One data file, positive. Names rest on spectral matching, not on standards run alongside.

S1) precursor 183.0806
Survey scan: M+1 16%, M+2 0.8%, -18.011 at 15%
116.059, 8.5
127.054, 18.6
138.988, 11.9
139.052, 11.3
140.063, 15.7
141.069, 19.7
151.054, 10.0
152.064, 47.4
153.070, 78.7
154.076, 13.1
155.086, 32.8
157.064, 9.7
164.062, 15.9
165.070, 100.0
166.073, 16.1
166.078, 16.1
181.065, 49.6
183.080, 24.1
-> The ion is C13H11O+. Estimated probability 1.00. Observed at 3.3 min. Collision energy 15.
Peaks: 183.080 C13H11O+ (precursor) | 165.070 C13H9+ loss of H2O | 157.064 C11H9O+ loss of C2H2 | 155.086 C12H11+ loss of CO | 153.070 C12H9+ loss of CH2O | 151.054 C12H7+ loss of CH4O | 141.069 C11H9+ loss of C2H2O | 127.054 C10H7+ loss of C3H4O

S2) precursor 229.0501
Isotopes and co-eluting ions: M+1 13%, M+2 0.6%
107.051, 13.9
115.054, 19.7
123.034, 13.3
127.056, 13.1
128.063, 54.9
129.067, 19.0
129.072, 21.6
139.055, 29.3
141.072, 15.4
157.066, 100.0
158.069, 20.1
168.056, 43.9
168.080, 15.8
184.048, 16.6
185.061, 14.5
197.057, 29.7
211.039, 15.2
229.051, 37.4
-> The ion is C13H9O4+. Estimated probability 0.98. Observed at 2.5 min. Collision energy 15.
Peaks: 229.051 C13H9O4+ (precursor) | 211.039 C13H7O3+ loss of H2O | 185.061 C12H9O2+ loss of CO2 | 157.066 C11H9O+ loss of C2O3 | 139.055 C11H7+ loss of C2H2O4 | 115.054 C9H7+
Candidates for C13H8O4 [M+H]+, with the chance of each: 0.10 Urolithin, O=c1oc2cc(O)ccc2c2ccc(O)cc12 | 0.06 1,3-dihydroxy-6H-benzo[c]chromen-6-one, O=c1oc2cc(O)cc(O)c2c2ccccc12 | 0.84 not listed

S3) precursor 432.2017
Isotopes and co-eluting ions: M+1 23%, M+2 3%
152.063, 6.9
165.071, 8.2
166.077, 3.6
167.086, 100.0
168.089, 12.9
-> Putatively Diphenhydramine N-glucuronide (C23H30NO7, [M]+): C[N+](C)(CCOC(c1ccccc1)c1ccccc1)C1OC(C(=O)O)C(O)C(O)C1O. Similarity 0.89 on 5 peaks. Observed at 5.9 min. Collision energy 15.
Peaks: 167.086 C13H11+ (*C(c1ccccc1)c1ccccc1) | 165.071 C13H9+

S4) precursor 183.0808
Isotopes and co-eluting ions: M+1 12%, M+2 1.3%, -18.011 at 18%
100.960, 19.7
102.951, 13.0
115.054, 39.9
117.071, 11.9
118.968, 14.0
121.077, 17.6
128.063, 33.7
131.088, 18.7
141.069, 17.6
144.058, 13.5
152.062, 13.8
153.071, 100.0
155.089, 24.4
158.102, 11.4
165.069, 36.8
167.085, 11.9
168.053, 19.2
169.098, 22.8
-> The ion is C13H11O+. Estimated probability 0.94. Observed at 6.5 min. Collision energy 15.
Peaks: 165.069 C13H9+ loss of H2O | 153.071 C12H9+ loss of CH2O | 141.069 C11H9+ loss of C2H2O | 117.071 C9H9+ loss of C4H2O | 115.054 C9H7+ loss of C4H4O
Candidates for C13H10O [M+H]+, with the chance of each: 0.47 Xanthene, c1ccc2c(c1)Cc1ccccc1O2 | 0.03 tricyclo[6.5.0.02,7]trideca-1(13),2,4,6,11-pentaen-10-one, O=C1C=CC=C2c3ccccc3C2C1 | 0.50 not listed

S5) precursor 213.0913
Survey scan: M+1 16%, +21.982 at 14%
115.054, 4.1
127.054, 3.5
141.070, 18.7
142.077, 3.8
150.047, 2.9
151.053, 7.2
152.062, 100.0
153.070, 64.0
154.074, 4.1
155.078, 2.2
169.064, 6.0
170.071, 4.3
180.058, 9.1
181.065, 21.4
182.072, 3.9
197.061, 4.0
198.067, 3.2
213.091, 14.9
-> The ion is C14H13O2+. Estimated probability 1.00. Observed at 4.0 min. Collision energy 15.
Peaks: 213.091 C14H13O2+ (precursor) | 197.061 C13H9O2+ loss of CH4 | 181.065 C13H9O+ loss of CH4O | 169.064 C12H9O+ loss of C2H4O | 153.070 C12H9+ loss of C2H4O2 | 151.053 C12H7+ loss of C2H6O2 | 141.070 C11H9+ loss of C3H4O2 | 115.054 C9H7+ loss of C5H6O2

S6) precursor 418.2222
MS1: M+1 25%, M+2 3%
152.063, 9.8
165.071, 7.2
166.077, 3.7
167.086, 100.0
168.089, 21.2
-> The ion is C23H32NO6+. Likely class: Benzene and substituted derivatives. Estimated probability 0.98. Observed at 5.8 min. Collision energy 15.
Peaks: 167.086 C13H11+ | 165.071 C13H9+

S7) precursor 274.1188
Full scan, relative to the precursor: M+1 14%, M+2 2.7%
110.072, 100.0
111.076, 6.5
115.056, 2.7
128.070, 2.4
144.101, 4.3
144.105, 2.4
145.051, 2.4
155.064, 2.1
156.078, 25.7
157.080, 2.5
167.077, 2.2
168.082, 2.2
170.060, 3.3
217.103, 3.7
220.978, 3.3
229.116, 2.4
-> Likely formula C14H15N3O3 ([M+H]+, ion C14H16N3O3+). Likely class: Carboxylic acids and derivatives. Estimated probability 0.92. Observed at 2.0 min. Collision energy 15.
Peaks: 156.078 C6H10N3O2+ | 110.072 C5H8N3+
Candidates for C14H15N3O3 [M+H]+, with the chance of each: 0.46 O=C(Cc1ccccc1)NC(Cc1cnc[nH]1)C(=O)O | 0.54 not listed

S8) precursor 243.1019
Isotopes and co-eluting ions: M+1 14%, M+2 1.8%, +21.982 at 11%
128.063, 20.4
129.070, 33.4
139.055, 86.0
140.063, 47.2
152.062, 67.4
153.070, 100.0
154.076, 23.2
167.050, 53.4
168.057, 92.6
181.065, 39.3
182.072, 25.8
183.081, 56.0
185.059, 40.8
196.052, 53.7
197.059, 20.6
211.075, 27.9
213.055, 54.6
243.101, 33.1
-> The ion is C15H15O3+. Estimated probability 1.00. Observed at 6.6 min. Collision energy 15.
Peaks: 243.101 C15H15O3+ (precursor) | 213.055 C13H9O3+ loss of C2H6 | 211.075 C14H11O2+ loss of CH4O | 197.059 C13H9O2+ loss of C2H6O | 185.059 C12H9O2+ loss of C3H6O | 183.081 C13H11O+ loss of C2H4O2 | 181.065 C13H9O+ loss of C2H6O2 | 167.050 C12H7O+ loss of C3H8O2 | 153.070 C12H9+ loss of C3H6O3 | 139.055 C11H7+ | 129.070 C10H9+

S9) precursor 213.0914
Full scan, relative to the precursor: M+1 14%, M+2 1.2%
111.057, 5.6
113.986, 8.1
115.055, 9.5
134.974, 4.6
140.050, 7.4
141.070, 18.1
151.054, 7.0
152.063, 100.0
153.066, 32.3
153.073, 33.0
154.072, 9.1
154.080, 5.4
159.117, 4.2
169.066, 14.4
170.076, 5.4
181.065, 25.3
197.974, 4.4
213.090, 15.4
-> The ion is C14H13O2+. Estimated probability 1.00. Observed at 2.4 min. Collision energy 15.
Peaks: 213.090 C14H13O2+ (precursor) | 181.065 C13H9O+ loss of CH4O | 169.066 C12H9O+ loss of C2H4O | 151.054 C12H7+ loss of C2H6O2 | 141.070 C11H9+ loss of C3H4O2 | 115.055 C9H7+ loss of C5H6O2
Candidates for C14H14O3 [M+H-H2O]+, with the chance of each: 0.21 Kawain, COC1=CC(=O)OC(C=Cc2ccccc2)C1 | 0.79 not listed

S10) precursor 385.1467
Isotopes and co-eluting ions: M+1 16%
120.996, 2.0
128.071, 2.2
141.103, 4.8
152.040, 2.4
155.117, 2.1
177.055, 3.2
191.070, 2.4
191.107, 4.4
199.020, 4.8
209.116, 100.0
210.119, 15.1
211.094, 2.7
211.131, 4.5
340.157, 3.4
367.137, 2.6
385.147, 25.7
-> Likely formula C16H26O9 ([M+Na]+, ion C16H26NaO9+). Estimated probability 0.94. Observed at 2.0 min. Collision energy 15.
Peaks: 385.147 C16H26NaO9+ (precursor) | 211.131 C10H20NaO3+ | 209.116 C10H18NaO3+ | 199.020 C6H8NaO6+ | 191.107 C12H15O2+

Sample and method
MS platform: Waters SYNAPT G2-S
